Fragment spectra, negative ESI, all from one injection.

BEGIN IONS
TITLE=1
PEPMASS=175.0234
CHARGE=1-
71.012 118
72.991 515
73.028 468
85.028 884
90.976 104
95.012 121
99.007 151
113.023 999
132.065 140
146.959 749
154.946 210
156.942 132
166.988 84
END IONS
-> Ion formula C6H7O6-; adduct and structure open. (p = 1.00). RT = 8.4 min Collision energy 30.
Fragment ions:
71.012 C3H3O2-
72.991 C2HO3-
73.028 C3H5O2-
85.028 C4H5O2- (loss of C2H2O4)
95.012 C5H3O2- (loss of CH4O4)
99.007 C4H3O3- (loss of C2H4O3)
113.023 C5H5O3- (loss of CH2O3)

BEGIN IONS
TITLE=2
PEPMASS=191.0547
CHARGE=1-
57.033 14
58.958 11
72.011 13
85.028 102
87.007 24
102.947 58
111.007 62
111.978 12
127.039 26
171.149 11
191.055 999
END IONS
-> Ion formula C7H11O6-; adduct and structure open. Class: Organooxygen compounds. (p = 1.00). RT = 8.7 min Collision energy 30.
Fragment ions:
85.028 C4H5O2-
87.007 C3H3O3-
111.007 C5H3O3- (loss of C2H8O3)
127.039 C6H7O3- (loss of CH2O2 + H2O)
191.055 C7H11O6- (precursor)

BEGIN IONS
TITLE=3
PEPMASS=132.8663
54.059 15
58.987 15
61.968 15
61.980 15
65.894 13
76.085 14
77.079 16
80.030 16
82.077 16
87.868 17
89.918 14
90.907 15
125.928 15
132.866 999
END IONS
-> Unknown. RT = 7.0 min Collision energy 30.

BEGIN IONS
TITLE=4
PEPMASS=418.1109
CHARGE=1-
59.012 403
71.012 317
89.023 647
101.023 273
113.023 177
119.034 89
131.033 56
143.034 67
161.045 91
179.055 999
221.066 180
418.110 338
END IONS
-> [M+Cl]-, C14H25NO11, CC(=O)NC1C(O)OC(CO)C(OC2OC(CO)C(O)C(O)C2O)C1O, Gal.beta.1-4GlcNAc [level 2] Stereochemistry is not determined. Belongs to Organic oxygen compounds / Organooxygen compounds. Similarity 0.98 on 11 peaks. RT = 8.4 min Collision energy 30.
Fragment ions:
59.012 C2H3O2-
71.012 C3H3O2-
89.023 C3H5O3-
101.023 C4H5O3-
113.023 C5H5O3-
119.034 C4H7O4-
131.033 C5H7O4-
143.034 C6H7O4-
161.045 C6H9O5-
179.055 C6H11O6-
221.066 C11H11NO4-•
418.110 C14H25ClNO11- (precursor)

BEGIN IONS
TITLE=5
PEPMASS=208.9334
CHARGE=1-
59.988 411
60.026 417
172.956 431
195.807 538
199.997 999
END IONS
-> No annotation. RT = 8.3 min Collision energy 30.

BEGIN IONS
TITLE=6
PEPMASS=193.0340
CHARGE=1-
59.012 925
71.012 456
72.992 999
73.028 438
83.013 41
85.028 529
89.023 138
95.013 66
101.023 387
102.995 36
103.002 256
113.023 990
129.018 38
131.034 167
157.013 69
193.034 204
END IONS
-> Ion formula C6H9O7-; adduct and structure open. Class: Organooxygen compounds. (p = 1.00). RT = 8.8 min Collision energy 30.
Fragment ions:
59.012 C2H3O2-
71.012 C3H3O2-
72.992 C2HO3-
73.028 C3H5O2-
83.013 C4H3O2-
85.028 C4H5O2-
89.023 C3H5O3-
95.013 C5H3O2- (loss of CH6O5)
101.023 C4H5O3- (loss of C2H4O4)
103.002 C3H3O4- (loss of C3H6O3)
113.023 C5H5O3- (loss of CH4O4)
131.034 C5H7O4- (loss of CH2O3)
157.013 C6H5O5- (loss of 2 H2O)
193.034 C6H9O7- (precursor)

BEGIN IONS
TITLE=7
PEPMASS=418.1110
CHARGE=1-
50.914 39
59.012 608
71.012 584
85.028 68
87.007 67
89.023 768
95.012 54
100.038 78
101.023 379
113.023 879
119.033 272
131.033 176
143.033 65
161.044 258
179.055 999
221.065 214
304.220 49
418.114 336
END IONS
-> [M+Cl]- of Gal.beta.1-4GlcNAc (C14H25NO11); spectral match. C1(CO)OC(OC2C(CO)OC(O)C(NC(C)=O)C2O)C(O)C(O)C1O No standard was run, so an isomer is possible. Belongs to Organic oxygen compounds / Organooxygen compounds. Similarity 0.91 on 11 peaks. RT = 8.4 min Collision energy 30.
Fragment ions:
59.012 C2H3O2-
71.012 C3H3O2-
89.023 C3H5O3-
101.023 C4H5O3-
113.023 C5H5O3-
119.033 C4H7O4-
131.033 C5H7O4-
143.033 C6H7O4-
161.044 C6H9O5-
179.055 C6H11O6-
221.065 C8H13O7-

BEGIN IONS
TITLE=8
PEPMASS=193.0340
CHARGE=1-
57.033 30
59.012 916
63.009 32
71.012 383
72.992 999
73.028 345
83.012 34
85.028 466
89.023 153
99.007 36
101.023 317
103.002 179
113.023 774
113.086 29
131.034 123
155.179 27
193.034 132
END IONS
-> Ion formula C6H9O7-; adduct and structure open. Class: Organooxygen compounds. (p = 1.00). RT = 8.7 min Collision energy 30.
Fragment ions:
59.012 C2H3O2-
71.012 C3H3O2-
72.992 C2HO3-
73.028 C3H5O2-
85.028 C4H5O2-
89.023 C3H5O3-
101.023 C4H5O3- (loss of C2H4O4)
103.002 C3H3O4- (loss of C3H6O3)
113.023 C5H5O3- (loss of CH4O4)
131.034 C5H7O4- (loss of CH2O3)
193.034 C6H9O7- (precursor)

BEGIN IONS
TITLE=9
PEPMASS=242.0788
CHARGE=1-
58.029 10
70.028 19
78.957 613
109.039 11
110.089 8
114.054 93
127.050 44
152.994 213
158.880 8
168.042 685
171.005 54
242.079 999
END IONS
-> Ion formula C7H17NO6P-; adduct and structure open. (p = 1.00). RT = 8.7 min Collision energy 30.
Fragment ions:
78.957 O3P-
114.054 C5H8NO2-
152.994 C3H6O5P- (loss of C4H11NO)
168.042 C4H11NO4P- (loss of C3H6O2)
171.005 C3H8O6P- (loss of C4H9N)
242.079 C7H17NO6P- (precursor)

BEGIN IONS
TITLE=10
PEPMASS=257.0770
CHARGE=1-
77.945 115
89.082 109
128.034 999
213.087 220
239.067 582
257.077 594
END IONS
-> Ion formula C10H13N2O6-; adduct and structure open. Class: Carboxylic acids and derivatives. (p = 0.92). RT = 8.0 min Collision energy 30.
Fragment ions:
128.034 C5H6NO3-
213.087 C9H13N2O4- (loss of CO2)
257.077 C10H13N2O6- (precursor)

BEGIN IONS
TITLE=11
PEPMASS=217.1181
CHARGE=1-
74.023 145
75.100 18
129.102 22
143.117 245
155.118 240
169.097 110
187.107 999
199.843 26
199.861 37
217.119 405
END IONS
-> C9H17N2O4-; most likely C9H18N2O4 as [M-H]-. No structure assigned. Class: Carboxylic acids and derivatives. (p = 0.98). RT = 8.1 min Collision energy 30.
Ranked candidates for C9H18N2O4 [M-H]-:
Leu-Ser, CC(C)CC(N)C(=O)NC(CO)C(=O)O 0.16
isoleucylserine, CCC(C)C(N)C(=O)NC(CO)C(=O)O 0.11
something else 0.73
Fragment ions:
74.023 C2H4NO2-
143.117 C7H15N2O- (loss of C2H2O3)
155.118 C8H15N2O- (loss of CH2O3)
169.097 C8H13N2O2- (loss of CH4O2)
187.107 C8H15N2O3- (loss of CH2O)
217.119 C9H17N2O4- (precursor)

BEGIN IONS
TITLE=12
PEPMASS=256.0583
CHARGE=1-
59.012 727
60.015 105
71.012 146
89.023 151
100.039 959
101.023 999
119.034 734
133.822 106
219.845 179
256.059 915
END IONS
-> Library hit: N-acetylglucosamine; C8H15NO6; [M+Cl]-; CC(O)=NC1C(O)OC(CO)C(O)C1O. Could also be N-Acetyl-D-Mannosamine (CC(=O)NC(C=O)C(O)C(O)C(O)CO). Class: Organic oxygen compounds > Organooxygen compounds. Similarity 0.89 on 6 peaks. RT = 7.2 min Collision energy 30.
Fragment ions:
59.012 C2H3O2-
71.012 C3H3O2-
89.023 C3H5O3-
100.039 C4H6NO2-
101.023 C4H5O3-
119.034 C4H7O4-
256.059 C8H15ClNO6- (precursor)

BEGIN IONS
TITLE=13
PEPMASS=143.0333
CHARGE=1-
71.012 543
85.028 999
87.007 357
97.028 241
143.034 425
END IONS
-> Ion formula C6H7O4-; adduct and structure open. (p = 1.00). RT = 8.0 min Collision energy 30.
Fragment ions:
71.012 C3H3O2- (loss of C3H4O2)
85.028 C4H5O2- (loss of C2H2O2)
87.007 C3H3O3- (loss of C3H4O)
97.028 C5H5O2- (loss of CH2O2)
143.034 C6H7O4- (precursor)

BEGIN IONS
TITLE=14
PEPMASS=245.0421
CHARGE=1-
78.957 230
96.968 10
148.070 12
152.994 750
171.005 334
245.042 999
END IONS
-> Ion formula C6H14O8P-; adduct and structure open. (p = 1.00). RT = 8.7 min Collision energy 30.
Fragment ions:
78.957 O3P-
152.994 C3H6O5P- (loss of C3H8O3)
171.005 C3H8O6P- (loss of C3H6O2)
245.042 C6H14O8P- (precursor)

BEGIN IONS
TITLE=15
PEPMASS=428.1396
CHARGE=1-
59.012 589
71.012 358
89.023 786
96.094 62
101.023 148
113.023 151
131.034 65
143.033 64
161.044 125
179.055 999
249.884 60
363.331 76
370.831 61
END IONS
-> Putatively Gal.beta.1-4GlcNAc (C14H25NO11, [M+HCOO]-): CC(=O)NC1C(O)OC(CO)C(OC2OC(CO)C(O)C(O)C2O)C1O No standard was run, so an isomer is possible. (Organic oxygen compounds / Organooxygen compounds). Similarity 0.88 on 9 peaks. RT = 8.5 min Collision energy 30.
Fragment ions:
59.012 C2H3O2-
71.012 C3H3O2-
89.023 C3H5O3-
101.023 C4H5O3-
113.023 C5H5O3-
131.034 C5H7O4-
143.033 C6H7O4-
161.044 C6H9O5-
179.055 C6H11O6-

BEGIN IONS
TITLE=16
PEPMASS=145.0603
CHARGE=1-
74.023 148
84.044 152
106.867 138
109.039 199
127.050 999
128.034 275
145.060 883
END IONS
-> Neutral formula C5H10N2O3 ([M-H]-); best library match Glutamine, SMILES N=C(O)CCC(N)C(=O)O. Compound class: Organic acids and derivatives / Carboxylic acids and derivatives. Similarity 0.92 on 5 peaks. RT = 8.7 min Collision energy 30.
Fragment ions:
74.023 C2H4NO2- glycinate
84.044 C4H6NO- (loss of CH3NO2)
109.039 C5H5N2O- (loss of 2 H2O)
127.050 C5H7N2O2- (loss of H2O)
128.034 C5H6NO3- (loss of NH3)
145.060 C5H9N2O3- (precursor)

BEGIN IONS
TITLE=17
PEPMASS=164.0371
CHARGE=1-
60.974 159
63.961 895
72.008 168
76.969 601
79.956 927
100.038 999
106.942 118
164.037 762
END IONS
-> Neutral formula C5H11NO3S ([M-H]-); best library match Methionine sulfoxide, SMILES CS(=O)CCC(N)C(=O)O. Belongs to Organic acids and derivatives > Carboxylic acids and derivatives. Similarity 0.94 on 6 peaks. RT = 8.7 min Collision energy 30.
Fragment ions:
60.974 CHOS-
72.008 C2H2NO2- (loss of C3H8OS)
76.969 CHO2S- (loss of C4H9NO)
100.038 C4H6NO2- (*CCC(N)C(=O)O)
164.037 C5H10NO3S- (precursor)

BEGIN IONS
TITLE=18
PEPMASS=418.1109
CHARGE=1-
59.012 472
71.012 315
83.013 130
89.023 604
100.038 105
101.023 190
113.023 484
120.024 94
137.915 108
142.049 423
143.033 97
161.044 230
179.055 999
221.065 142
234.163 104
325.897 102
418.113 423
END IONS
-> Tentative: Gal.beta.1-4GlcNAc (C14H25NO11, [M+Cl]-), CC(=O)NC1C(O)OC(CO)C(OC2OC(CO)C(O)C(O)C2O)C1O, or a close isomer. (Organic oxygen compounds > Organooxygen compounds). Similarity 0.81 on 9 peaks. RT = 8.5 min Collision energy 30.
Fragment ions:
59.012 C2H3O2-
71.012 C3H3O2-
89.023 C3H5O3-
101.023 C4H5O3-
113.023 C5H5O3-
143.033 C6H7O4-
161.044 C6H9O5-
179.055 C6H11O6-
221.065 C8H13O7-

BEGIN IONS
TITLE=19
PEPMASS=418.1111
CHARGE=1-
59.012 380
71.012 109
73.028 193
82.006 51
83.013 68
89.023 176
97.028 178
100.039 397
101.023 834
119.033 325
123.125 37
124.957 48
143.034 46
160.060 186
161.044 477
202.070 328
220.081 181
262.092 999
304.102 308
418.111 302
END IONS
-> C14H25ClNO11-; most likely C14H25NO11 as [M+Cl]-. No structure assigned. Class: Organooxygen compounds. (p = 0.94). RT = 8.8 min Collision energy 30.
Ranked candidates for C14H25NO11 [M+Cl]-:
beta-GalNAc-(1->4)-Gal, CC(=O)NC1C(OC2C(CO)OC(O)C(O)C2O)OC(CO)C(O)C1O 0.20
beta-GlcpNAc-(1->6)-Galp, CC(=O)NC1C(OCC2OC(O)C(O)C(O)C2O)OC(CO)C(O)C1O 0.16
beta-GalpNAc-(1->2)-Galp, CC(=O)NC1C(OC2C(O)OC(CO)C(O)C2O)OC(CO)C(O)C1O 0.06
CC(=O)NC1C(OC(C(O)CO)C(O)C(O)C=O)OC(CO)C(O)C1O 0.03
something else 0.55
Fragment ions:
59.012 C2H3O2-
71.012 C3H3O2-
73.028 C3H5O2-
82.006 CH5ClNO-
83.013 C4H3O2-
89.023 C3H5O3-
97.028 C5H5O2-
100.039 C4H6NO2-
101.023 C4H5O3-
119.033 C4H7O4-
143.034 C6H7O4-
160.060 C6H10NO4-
161.044 C6H9O5-
202.070 C8H12NO5-
220.081 C8H14NO6-
262.092 C10H16NO7-
304.102 C12H18NO8-
418.111 C14H25ClNO11- (precursor)

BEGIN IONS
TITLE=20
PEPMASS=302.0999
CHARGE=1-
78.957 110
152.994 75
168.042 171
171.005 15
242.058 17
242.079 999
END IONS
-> Ion formula C9H21NO8P-; adduct and structure open. Class: Organic phosphoric acids and derivatives. (p = 1.00). RT = 8.7 min Collision energy 30.
Ranked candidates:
Glycero-3-phosphocholine, C[N+](C)(C)CCOP(=O)([O-])OCC(O)CO as [M+HCOO]- 0.28
CN(C)CCOP(=O)(O)OCC(O)CO as [M+CH3COO]- 0.09
beta-glycerylphosphocholine, C[N+](C)(C)CCOP(=O)([O-])OC(CO)CO as [M+HCOO]- 0.05
something else 0.58
Fragment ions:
78.957 O3P-
152.994 C3H6O5P-
168.042 C4H11NO4P-
242.079 C7H17NO6P- (loss of C2H4O2)

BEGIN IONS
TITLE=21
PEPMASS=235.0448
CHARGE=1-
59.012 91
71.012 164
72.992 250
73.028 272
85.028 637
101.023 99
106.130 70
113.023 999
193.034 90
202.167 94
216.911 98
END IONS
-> C8H11O8-; most likely C8H12O8 as [M-H]-. No structure assigned. Class: Organooxygen compounds. (p = 0.96). RT = 8.5 min Collision energy 30.
Ranked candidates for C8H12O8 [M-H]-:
3-acetyloxy-2,4,5-trihydroxy-6-oxohexanoic acid, CC(=O)OC(C(O)C(=O)O)C(O)C(O)C=O 0.12
6-acetyloxy-glucuronic acid, CC(=O)OC1OC(C(=O)O)C(O)C(O)C1O 0.06
3-acetyloxy-4,5,6-trihydroxyoxane-2-carboxylic acid, CC(=O)OC1C(C(=O)O)OC(O)C(O)C1O (in silico) 0.05
something else 0.77
Fragment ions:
59.012 C2H3O2-
71.012 C3H3O2-
72.992 C2HO3-
73.028 C3H5O2-
85.028 C4H5O2-
101.023 C4H5O3-
113.023 C5H5O3-
193.034 C6H9O7- (loss of C2H2O)

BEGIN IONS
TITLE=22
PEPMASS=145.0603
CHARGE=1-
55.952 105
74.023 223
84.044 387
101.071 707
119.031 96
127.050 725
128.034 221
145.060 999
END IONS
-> Level 3: C5H10N2O3 | [M-H]- | Glutamine or isomer | N=C(O)CCC(N)C(=O)O Ambiguous: Isoglutamine (N=C(O)C(N)CCC(=O)O) fits too. Compound class: Organic acids and derivatives / Carboxylic acids and derivatives. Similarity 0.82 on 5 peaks. RT = 8.8 min Collision energy 30.
Fragment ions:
74.023 C2H4NO2- (loss of C3H5NO)
84.044 C4H6NO- (loss of CH3NO2)
101.071 C4H9N2O- (loss of CO2)
127.050 C5H7N2O2- (loss of H2O)
128.034 C5H6NO3- (loss of NH3)
145.060 C5H9N2O3- (precursor)

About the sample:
Source: Homo sapiens
Mass spectrometer: Thermo Q Exactive Plus Orbitrap
Study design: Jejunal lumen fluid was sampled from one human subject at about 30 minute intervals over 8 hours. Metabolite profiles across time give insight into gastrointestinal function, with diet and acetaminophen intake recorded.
Sample metadata: material: jejunum lumen supernatant; method: HILIC, negative mode; time: time point 18; factor: Time point 18
Title: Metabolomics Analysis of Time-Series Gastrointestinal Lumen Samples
